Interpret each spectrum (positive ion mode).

spec = Spectrum(Spectrum="S1", Charge="1+", PrecMz=673.5300, productMz=np.array([184.073,334.240,352.252,520.107,558.452,559.468,576.464,673.526]), y=np.array([65,12,14,3,8,7,29,100]), assignment=["C5H15NO4P+","","","","","","","C37H74N2O6P+ precursor"])
Call: SM 32:2;O2, C37H73N2O6P, [M+H]+; sphingomyelin by its class-specific fragments. tR 275 s.

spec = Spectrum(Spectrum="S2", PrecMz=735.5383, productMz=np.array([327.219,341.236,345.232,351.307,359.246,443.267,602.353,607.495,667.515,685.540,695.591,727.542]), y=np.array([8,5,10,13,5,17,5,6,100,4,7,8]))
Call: No annotation. tR 196 s.

spec = Spectrum(Spectrum="S3", Charge="1+", PrecMz=462.3956, productMz=np.array([151.074,165.089,166.086,177.089,178.085,191.105,203.106,205.122,359.026,399.363,403.355,421.306,427.357,429.087,444.383,445.118,445.287,445.368,462.394]), y=np.array([7,13,9,4,4,4,11,4,6,6,15,4,21,7,91,9,6,19,100]), assignment=["","","C9H12NO2+","","C10H12NO2+","C12H15O2+","C13H15O2+","C13H17O2+","","C28H47O+ (CH5NO2 lost)","C27H47O2+ (C2H5NO lost)","","C29H47O2+ (H2O + NH3 lost)","","C29H50NO2+ (H2O lost)","","","C29H49O3+ (NH3 lost)","C29H52NO3+ precursor"])
Call: Best ion formula, uncertain: C29H52NO3+. tR 251 s.

spec = Spectrum(Spectrum="S4", Charge="1+", PrecMz=496.3418, productMz=np.array([149.023,167.032,184.073,279.158,391.284,478.324,496.337]), y=np.array([100,6,10,6,21,5,26]), assignment=["C8H5O3+","","C5H15NO4P+","","C24H39O4+","","C24H51NO7P+ precursor"])
Call: The ion is C24H51NO7P+. Class: Glycerophospholipids. tR 218 s.

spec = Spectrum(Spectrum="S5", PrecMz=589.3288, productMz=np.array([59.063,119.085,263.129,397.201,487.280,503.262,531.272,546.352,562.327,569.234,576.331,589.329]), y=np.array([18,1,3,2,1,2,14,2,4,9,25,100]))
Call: Unassigned. tR 137 s.

spec = Spectrum(Spectrum="S6", Charge="1+", PrecMz=496.3391, productMz=np.array([86.096,104.107,125.000,149.023,167.036,184.073,279.156,283.174,313.273,355.319,383.332,391.162,391.285,443.389,461.392,478.330,494.746,496.339]), y=np.array([1,3,3,12,2,30,1,3,2,7,3,1,6,2,2,7,1,100]), assignment=["C5H12N+","C5H14NO+","C2H6O4P+","C8H5O3+","","C5H15NO4P+","","","C19H37O3+","C22H43O3+","","","C24H39O4+","","","C24H49NO6P+ (H2O lost)","","C24H51NO7P+ precursor"])
Call: The ion is C24H51NO7P+. Class: Glycerophospholipids. tR 182 s.

spec = Spectrum(Spectrum="S7", Charge="1+", PrecMz=562.4517, productMz=np.array([124.007,228.237,320.230,334.242,338.238,352.251,399.329,416.279,416.373,482.410,544.440,545.325,562.448]), y=np.array([4,4,11,37,7,53,2,5,4,5,29,4,100]), assignment=["C2H6NO3S+","","","C17H36NO3S+","C16H36NO4S+","C17H38NO4S+","C24H47O2S+","","C24H50NO4+","","C31H62NO4S+ (H2O lost)","","C31H64NO5S+ precursor"])
Call: C31H64NO5S+; most likely C31H63NO5S as [M+H]+. No structure assigned. Class: Fatty Acyls. tR 256 s.
Candidates for C31H63NO5S [M+H]+, with the chance of each: 3-hydroxy-2-(tetradecanoylamino)heptadecane-1-sulfonic acid, CCCCCCCCCCCCCCC(O)C(CS(=O)(=O)O)NC(=O)CCCCCCCCCCCCC: 0.25; 3-hydroxy-2-(pentadecanoylamino)hexadecane-1-sulfonic acid, CCCCCCCCCCCCCCC(=O)NC(CS(=O)(=O)O)C(O)CCCCCCCCCCCCC: 0.16; not listed: 0.59

spec = Spectrum(Spectrum="S8", Charge="1+", PrecMz=512.3954, productMz=np.array([125.059,141.054,327.200,335.330,373.346,375.327,379.357,381.332,389.339,391.357,399.321,407.352,409.334,417.337,419.352,421.368,435.345,449.361,477.361,478.388,495.367,512.397]), y=np.array([15,11,12,10,12,25,13,6,12,27,6,61,5,29,11,13,83,22,6,43,27,100]), assignment=["C7H9O2+","C7H9O3+","","C23H43O+","C26H45O+","C25H43O2+","C25H47O2+","","C26H45O2+","C26H47O2+","","C26H47O3+","","C27H45O3+ (C2H9NO3 lost)","C27H47O3+ (C2H7NO3 lost)","C27H49O3+ (C2H5NO3 lost)","C27H47O4+ (C2H7NO2 lost)","C28H49O4+ (CH5NO2 lost)","C29H49O5+ (H2O + NH3 lost)","","C29H51O6+ (NH3 lost)","C29H54NO6+ precursor"])
Call: Best ion formula, uncertain: C29H54NO6+. tR 298 s.

spec = Spectrum(Spectrum="S9", Charge="1+", PrecMz=715.5737, productMz=np.array([184.072,327.078,383.145,439.200,495.265,551.327,568.361,609.377,609.460,715.574]), y=np.array([69,7,3,18,20,37,3,15,3,100]), assignment=["C5H15NO4P+","","","","","","","","","C40H80N2O6P+ precursor"])
Call: SM 35:2;O2, C40H79N2O6P, [M+H]+; sphingomyelin by its class-specific fragments. tR 342 s.

spec = Spectrum(Spectrum="S10", Charge="1+", PrecMz=608.4639, productMz=np.array([124.999,184.073,413.261,463.379,508.430,521.362,521.431,521.455,521.508,590.450,591.489,608.466]), y=np.array([8,68,10,3,12,7,13,3,4,10,8,100]), assignment=["C2H6O4P+","C5H15NO4P+","","C29H51O4+","","C27H54O7P+ (C5H13N lost)","C29H62O5P+ (C3H5NO2 lost)","","","C32H65NO6P+ (H2O lost)","","C32H67NO7P+ precursor"])
Call: C32H67NO7P+; most likely C32H66NO7P as [M+H]+. No structure assigned. Class: Glycerophospholipids. tR 305 s.

spec = Spectrum(Spectrum="S11", Charge="1+", PrecMz=522.3557, productMz=np.array([184.074,498.346,504.345,522.357]), y=np.array([85,16,4,100]), assignment=["C5H15NO4P+","","C26H51NO6P+ (H2O lost)","C26H53NO7P+ precursor"])
Call: The ion is C26H53NO7P+. Class: Glycerophospholipids. tR 95 s.

spec = Spectrum(Spectrum="S12", Charge="1+", PrecMz=740.5596, productMz=np.array([184.072,413.264,599.503]), y=np.array([25,5,100]), assignment=["C5H15NO4P+","C19H42O7P+","C39H67O4+"])
Call: The ion is C42H79NO7P+. tR 366 s.

spec = Spectrum(Spectrum="S13", Charge="1+", PrecMz=389.2671, productMz=np.array([133.100,143.086,145.101,147.116,157.100,159.117,161.132,197.132,199.147,239.179,253.195,254.203,271.206,307.241,317.226,325.252,335.237,353.247,371.259,389.267]), y=np.array([8,3,4,6,5,11,3,3,6,4,20,9,6,7,4,5,11,60,81,100]), assignment=["","C11H11+","C11H13+","C11H15+","C12H13+","C12H15+","C12H17+","C15H17+","C15H19+","C18H23+","C19H25+","C19H26+•","C19H27O+","C23H31+ (CH6O4 lost)","C24H29+ (H8O4 lost)","C23H33O+ (CH2O2 + H2O lost)","C24H31O+ (3 H2O lost)","C24H33O2+ (2 H2O lost)","C24H35O3+ (H2O lost)","C24H37O4+ precursor"])
Call: The ion is C24H37O4+. Class: Steroids and steroid derivatives. tR 292 s.

spec = Spectrum(Spectrum="S14", Charge="1+", PrecMz=716.5668, productMz=np.array([184.072,252.268,264.268,506.492,518.494,520.504,536.503,554.515,698.556,716.564]), y=np.array([5,5,32,8,36,5,43,4,100,56]), assignment=["","C17H34N+","C18H34N+","C33H64NO2+","C34H64NO2+","","C34H66NO3+","C34H68NO4+","C40H76NO8+ (H2O lost)","C40H78NO9+ precursor"])
Call: C40H78NO9+; most likely C40H77NO9 as [M+H]+. No structure assigned. Class: Sphingolipids. tR 360 s.

spec = Spectrum(Spectrum="S15", Charge="1+", PrecMz=878.5782, productMz=np.array([601.519,772.547,861.549,878.574]), y=np.array([100,43,14,15]), assignment=["C39H69O4+","C42H79NO9P+","C45H82O13P+ (NH3 lost)","C45H85NO13P+ precursor"])
Call: The ion is C45H85NO13P+. Class: Glycerophospholipids. tR 324 s.

spec = Spectrum(Spectrum="S16", Charge="1+", PrecMz=546.3544, productMz=np.array([104.107,119.085,146.980,313.276,328.293,341.303,346.300,413.266,413.292,459.248,471.259,471.296,487.279,487.332,518.323,546.354]), y=np.array([4,1,5,3,2,2,2,8,5,17,9,2,33,2,23,100]), assignment=["C5H14NO+","C9H11+","","C19H37O3+","","C21H41O3+","","","","C21H41NaO7P+ (C5H13N lost)","","","C23H45NaO7P+ (C3H9N lost)","","C24H50NNaO7P+ (C2H4 lost)","C26H54NNaO7P+ precursor"])
Call: C26H54NNaO7P+; most likely C26H54NO7P as [M+Na]+. No structure assigned. Class: Glycerophospholipids. tR 195 s.

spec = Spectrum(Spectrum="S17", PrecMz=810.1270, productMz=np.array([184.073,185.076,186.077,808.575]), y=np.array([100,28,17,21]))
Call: Unassigned. tR 371 s.

spec = Spectrum(Spectrum="S18", Charge="1+", PrecMz=162.1120, productMz=np.array([57.034,58.067,58.083,59.074,60.083,85.028,102.092,103.039,132.077,162.112]), y=np.array([1,4,1,2,12,9,7,13,5,100]), assignment=["C3H5O+","","","","","C4H5O2+ (C3H11NO lost)","C5H12NO+ (C2H4O2 lost)","C4H7O3+ (C3H9N lost)","","C7H16NO3+ precursor"])
Call: The ion is C7H16NO3+. Class: Organonitrogen compounds. tR 21 s.

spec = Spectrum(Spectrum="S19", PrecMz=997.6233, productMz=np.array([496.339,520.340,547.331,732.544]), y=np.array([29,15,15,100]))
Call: Not annotated. tR 89 s.

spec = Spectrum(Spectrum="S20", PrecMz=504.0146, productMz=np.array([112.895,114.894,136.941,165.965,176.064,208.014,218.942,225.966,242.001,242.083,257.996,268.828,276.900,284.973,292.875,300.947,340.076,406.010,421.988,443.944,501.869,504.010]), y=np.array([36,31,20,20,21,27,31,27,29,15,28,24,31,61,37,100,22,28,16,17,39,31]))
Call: Not annotated. tR 22 s.

spec = Spectrum(Spectrum="S21", Charge="1+", PrecMz=376.3428, productMz=np.array([57.071,85.102,109.112,267.270,298.309,312.324,341.305,342.097,359.196,359.314,376.347]), y=np.array([9,5,4,26,21,17,100,5,11,59,10]), assignment=["C4H9+","C6H13+","","C18H35O+","C19H40NO+ (C2H6O3 lost)","C20H42NO+ (CH2O2 + H2O lost)","C21H41O3+ (H2O + NH3 lost)","","","C21H43O4+ (NH3 lost)",""])
Call: The ion is C21H46NO4+. Class: Glycerolipids. tR 225 s.

spec = Spectrum(Spectrum="S22", Charge="1+", PrecMz=342.3363, productMz=np.array([57.071,71.087,125.095,135.115,139.111,153.126,157.120,163.145,167.142,171.140,181.159,191.178,199.167,213.187,227.200,251.235,255.230,269.249,289.288,307.300,325.311,342.338]), y=np.array([6,6,6,7,9,8,7,8,7,10,9,6,9,9,13,7,7,6,11,17,100,26]), assignment=["","","C8H13O+","","C9H15O+","C10H17O+","","","C11H19O+","","C12H21O+","","","","C14H27O2+","","C16H31O2+ (C5H13N lost)","C17H33O2+ (C4H11N lost)","C21H37+ (2 H2O + NH3 lost)","C21H39O+ (H2O + NH3 lost)","C21H41O2+ (NH3 lost)","C21H44NO2+ precursor"])
Call: The ion is C21H44NO2+. tR 245 s.
Candidates for C21H40O2 [M+NH4]+, with the chance of each: 10-[(1R,2S)-2-octylcyclopropyl]decanoic acid, CCCCCCCCC1CC1CCCCCCCCCC(=O)O: 0.10; not listed: 0.90

spec = Spectrum(Spectrum="S23", Charge="1+", PrecMz=398.3275, productMz=np.array([85.028,101.023,107.084,119.086,120.089,129.056,133.064,134.067,135.080,136.084,146.105,149.096,150.099,157.101,200.116,207.102,208.104,256.264,263.128,264.130,274.274,398.326]), y=np.array([10,6,13,28,15,10,30,15,51,26,7,9,8,9,10,20,21,12,16,28,100,89]), assignment=["C4H5O2+","C4H5O3+","","C9H11+","","","C9H9O+","","C9H11O+","","","C10H13O+","","C12H13+","","C12H15O3+","","C16H34NO+","","","C16H36NO2+","C23H44NO4+ precursor"])
Call: The ion is C23H44NO4+. Class: Fatty Acyls. tR 70 s.

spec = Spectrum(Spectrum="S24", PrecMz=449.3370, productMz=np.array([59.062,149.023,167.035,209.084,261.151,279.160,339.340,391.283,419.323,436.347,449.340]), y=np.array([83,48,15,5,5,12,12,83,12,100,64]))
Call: No annotation. tR 297 s.

spec = Spectrum(Spectrum="S25", Charge="1+", PrecMz=371.3151, productMz=np.array([55.057,57.071,59.063,71.083,101.061,111.044,129.055,143.171,147.065,241.173,241.185,259.191,326.340,355.073,371.315]), y=np.array([6,11,28,4,24,11,98,6,58,14,23,45,38,7,100]), assignment=["","","","","C5H9O2+","C6H7O2+","C6H9O3+","","C6H11O4+","","","C14H27O4+","","","C22H43O4+ precursor"])
Call: C22H43O4+; most likely C22H42O4 as [M+H]+. No structure assigned. Class: Fatty Acyls. tR 255 s.
Candidates for C22H42O4 [M+H]+, with the chance of each: Di(2-ethylhexyl) adipate, CCCCC(CC)COC(=O)CCCCC(=O)OCC(CC)CCCC: 0.30; Dioctyl adipate, CCCCCCCCOC(=O)CCCCC(=O)OCCCCCCCC: 0.11; not listed: 0.59

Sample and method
Species: Mus musculus
Study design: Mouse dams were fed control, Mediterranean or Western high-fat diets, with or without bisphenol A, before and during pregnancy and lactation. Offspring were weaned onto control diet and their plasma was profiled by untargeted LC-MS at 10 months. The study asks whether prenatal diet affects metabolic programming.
Material: plasma
Treatment: maternal control diet plus BPA
Time: 10 months
Data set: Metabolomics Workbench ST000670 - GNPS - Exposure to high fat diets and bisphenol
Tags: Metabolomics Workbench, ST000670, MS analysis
